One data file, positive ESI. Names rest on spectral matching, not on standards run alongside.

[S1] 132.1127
strong (>30%): 132.1127 [C5H14N3O+ (precursor)]
medium (5-30%): 73.0653 [C4H9O+ (CH5N3 lost)] 86.0604 [C4H8NO+ (CH6N2 lost)] 90.0916 [C4H12NO+ (CH2N2 lost)] 114.0549 60.0563 87.0444 114.0913 70.0657 [C4H8N+ (CH6N2O lost)] 60.0814 [C3H10N+ (C2H4N2O lost)]
weak (<5%): 55.0549 [C4H7+ (CH7N3O lost)] 68.0500 [C4H6N+ (CH8N2O lost)] 72.0813 [C4H10N+ (CH4N2O lost)] 116.0705 96.0448 72.9375 113.9634 87.0553 [C3H7N2O+ (C2H7N lost)]
ID: Ion C5H14N3O+, likely [M+H]+ of C5H13N3O; structure open. Likely class: Organonitrogen compounds. Estimated probability 0.96. Eluted at 1.4 min.
Ranked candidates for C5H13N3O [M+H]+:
4-Guanidino-1-butanol, N=C(N)NCCCCO: 0.21
none of these: 0.79

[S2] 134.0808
strong (>30%): 98.0602 [C5H8NO+ (2 H2O lost)]
medium (5-30%): 116.0705 [C5H10NO2+ (H2O lost)] 70.0656 [C4H8N+ (CH2O2 + H2O lost)] 56.0502 [C3H6N+ (C2H6O3 lost)] 71.0496 [C4H7O+ (CH5NO2 lost)] 56.9654
weak (<5%): 134.0804 [C5H12NO3+ (precursor)] 99.0442 [C5H7O2+ (H2O + NH3 lost)] 73.0652 [C4H9O+ (CH3NO2 lost)] 55.0186 [C3H3O+ (C2H9NO2 lost)] 99.0636
ID: Ion C5H12NO3+, likely [M+H]+ of C5H11NO3; structure open. Estimated probability 0.98. Eluted at 1.4 min.
Ranked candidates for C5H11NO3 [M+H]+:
5-amino-4-hydroxypentanoic acid, NCC(O)CCC(=O)O: 0.09
4-amino-5-hydroxypentanoic acid, NC(CO)CCC(=O)O: 0.05
none of these: 0.86

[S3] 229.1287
strong (>30%): 70.0657 [C4H8N+] 114.0661 [C4H8N3O+] 116.0705 [C5H10NO2+] 166.0968 [C8H12N3O+ (CH5NO2 lost)]
medium (5-30%): 183.1483 156.0765 187.0810 212.1031 [C9H14N3O3+ (NH3 lost)] 184.1082 [C8H14N3O2+ (CH3NO lost)] 205.0924 131.0192 182.1285 211.1192 [C9H15N4O2+ (H2O lost)]
weak (<5%): 182.0930 100.0759 110.0711 139.0869 188.0819
ID: [M+H]+ of C9H16N4O3. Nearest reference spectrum N(delta)-(5-Methyl-4-oxo-2-imidazolin-2-yl)ornithine, CC1N=C(NCCCC(N)C(=O)O)NC1=O; the fit is partial, so an isomer is as likely. Ambiguous: Cc1[nH]c(NCCCC(N)C(=O)O)nc1O fits too. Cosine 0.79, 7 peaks. Eluted at 1.2 min.

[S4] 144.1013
strong (>30%): 144.1015 [C7H14NO2+ (precursor)]
medium (5-30%): 70.0657 [C4H8N+ (C3H6O2 lost)] 85.0288 [C4H5O2+ (C3H9N lost)] 84.0811 [C5H10N+ (C2H4O2 lost)] 98.0715 84.9601 97.0285
weak (<5%): 84.0560 69.0341 [C4H5O+ (C3H9NO lost)] 58.0658 [C3H8N+ (C4H6O2 lost)] 98.0607 [C5H8NO+ (C2H6O lost)] 81.0338 [C5H5O+ (C2H9NO lost)] 126.0912 [C7H12NO+ (H2O lost)] 85.0650 [C5H9O+ (C2H5NO lost)] 109.0284 127.0389 61.0289 [C2H5O2+ (C5H9N lost)] 72.0813 [C4H10N+ (C3H4O2 lost)]
ID: The ion is C7H14NO2+. Estimated probability 0.96. Eluted at 1.4 min.

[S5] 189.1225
strong (>30%): 112.0756 [C6H10NO+ (C2H7NO2 lost)] 70.0656 [C4H8N+] 84.0811 [C5H10N+] 130.0860 [C6H12NO2+ (C2H5NO lost)] 126.0912 [C7H12NO+ (CH5NO2 lost)] 144.1127 189.1229 [C8H17N2O3+ (precursor)]
medium (5-30%): 171.1486 172.0965 [C8H14NO3+ (NH3 lost)] 72.0813 [C4H10N+] 172.1083 84.0448 [C4H6NO+] 114.0915 [C6H12NO+ (C2H5NO2 lost)] 129.1019 [C6H13N2O+ (C2H4O2 lost)] 154.0858 [C8H12NO2+ (H2O + NH3 lost)] 60.0563
weak (<5%): 85.0286 [C4H5O2+] 113.0792
ID: Ion C8H17N2O3+, likely [M+H]+ of C8H16N2O3; structure open. Estimated probability 0.89. Eluted at 1.4 min.
Ranked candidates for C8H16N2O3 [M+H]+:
CC(=O)NCCCC(N)CC(=O)O: 0.30
N-alpha-acetyllysine, CC(=O)NC(CCCCN)C(=O)O: 0.11
none of these: 0.59

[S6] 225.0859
strong (>30%): 102.0551 [C4H8NO2+] 124.0391 [C6H6NO2+]
medium (5-30%): 225.0865 [C10H13N2O4+ (precursor)] 74.0605 [C3H8NO+] 84.0811 [C5H10N+] 85.0651 [C5H9O+] 96.0446 [C5H6NO+] 95.0605 [C5H7N2+] 130.0860 56.0502 [C3H6N+]
weak (<5%): 74.0241 [C2H4NO2+] 180.1008 84.0448
ID: The ion is C10H13N2O4+. Likely class: Carboxylic acids and derivatives. Estimated probability 1.00. Eluted at 1.4 min.

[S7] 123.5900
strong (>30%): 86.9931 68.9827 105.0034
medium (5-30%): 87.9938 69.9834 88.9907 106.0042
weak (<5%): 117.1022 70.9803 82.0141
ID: No confident match or formula. Eluted at 1.3 min.

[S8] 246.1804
strong (>30%): 246.1803 [C11H24N3O3+ (precursor)] 100.0758 [C5H10NO+]
medium (5-30%): 116.0704 [C5H10NO2+] 58.0658 [C3H8N+] 118.0863 [C5H12NO2+]
weak (<5%): 169.0961 [C8H13N2O2+ (C3H11NO lost)] 117.1021 [C5H13N2O+] 132.0762 [C4H10N3O2+] 84.0809 [C5H10N+] 228.1704 [C11H22N3O2+ (H2O lost)] 70.0655 [C4H8N+] 88.0396 60.0813
ID: The ion is C11H24N3O3+. Estimated probability 1.00. Eluted at 1.4 min.
Ranked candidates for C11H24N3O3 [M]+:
C[N+](C)(C)CC(=O)NCCCCC(N)C(=O)O: 0.22
C[N+](C)(C)CC(=O)NC(CCCCN)C(=O)O (in silico): 0.12
none of these: 0.66

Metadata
Listed for the study as a whole: Bacteria, Fungi
Mass spectrometer: Q Exactive Plus
Preparation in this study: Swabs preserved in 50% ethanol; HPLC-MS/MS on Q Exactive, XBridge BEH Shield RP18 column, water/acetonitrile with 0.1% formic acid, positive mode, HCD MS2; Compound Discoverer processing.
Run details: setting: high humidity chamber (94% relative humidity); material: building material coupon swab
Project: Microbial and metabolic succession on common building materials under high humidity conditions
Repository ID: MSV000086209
